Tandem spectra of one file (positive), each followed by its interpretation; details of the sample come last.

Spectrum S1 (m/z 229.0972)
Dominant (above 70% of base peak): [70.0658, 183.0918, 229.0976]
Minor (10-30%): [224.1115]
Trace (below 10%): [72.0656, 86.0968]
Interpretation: Composition C13H13N2O2+; not identified further. tR 1.6 min.
Assigned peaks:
m/z 70.0658 C4H8N+
m/z 183.0918 C12H11N2+ loss of CH2O2
m/z 229.0976 C13H13N2O2+ precursor
Possible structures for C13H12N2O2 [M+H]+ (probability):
1,4,5,10-tetrahydrophenazine-1-carboxylic acid, O=C(O)C1C=CCC2=C1Nc1ccccc1N2 10%
other 90%

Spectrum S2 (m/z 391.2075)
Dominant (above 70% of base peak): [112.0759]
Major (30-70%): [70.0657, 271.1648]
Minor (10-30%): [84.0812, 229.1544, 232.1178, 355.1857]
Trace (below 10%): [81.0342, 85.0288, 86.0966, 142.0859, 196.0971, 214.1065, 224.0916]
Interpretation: Ion C17H31N2O8+, likely [M+H]+ of C17H30N2O8; structure open. Likely class: Carboxylic acids and derivatives. tR 1.9 min.
Assigned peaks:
m/z 70.0657 C4H8N+
m/z 81.0342 C5H5O+
m/z 84.0812 C5H10N+
m/z 112.0759 C6H10NO+
m/z 196.0971 C10H14NO3+
m/z 229.1544 C11H21N2O3+
m/z 232.1178 C10H18NO5+

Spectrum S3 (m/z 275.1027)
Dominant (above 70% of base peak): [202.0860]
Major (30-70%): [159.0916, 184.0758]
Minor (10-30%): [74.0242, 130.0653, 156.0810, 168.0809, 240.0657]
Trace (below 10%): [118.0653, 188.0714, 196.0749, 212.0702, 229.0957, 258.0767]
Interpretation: C14H15N2O4+ fits the precursor and fragments; [M+H]+ of C14H14N2O4. Structure not assigned. tR 2.0 min.
Assigned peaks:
m/z 74.0242 C2H4NO2+
m/z 130.0653 C9H8N+
m/z 156.0810 C11H10N+
m/z 159.0916 C10H11N2+
m/z 168.0809 C12H10N+
m/z 184.0758 C12H10NO+ loss of C2H5NO3
m/z 188.0714 C11H10NO2+ loss of C3H5NO2
m/z 202.0860 C12H12NO2+ loss of C2H3NO2
m/z 212.0702 C13H10NO2+ loss of CH5NO2
m/z 240.0657 C14H10NO3+ loss of H2O + NH3
m/z 258.0767 C14H12NO4+ loss of NH3

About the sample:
Organisms in the study include: Botrytis cinerea, Bacillus subtilis
MS platform: Q Exactive HF
Preparation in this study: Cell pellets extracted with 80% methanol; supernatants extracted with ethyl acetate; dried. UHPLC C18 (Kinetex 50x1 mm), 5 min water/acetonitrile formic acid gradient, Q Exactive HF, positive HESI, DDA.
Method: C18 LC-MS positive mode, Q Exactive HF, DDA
Data set: Botrytis-Bacillus - Interaction
Tags: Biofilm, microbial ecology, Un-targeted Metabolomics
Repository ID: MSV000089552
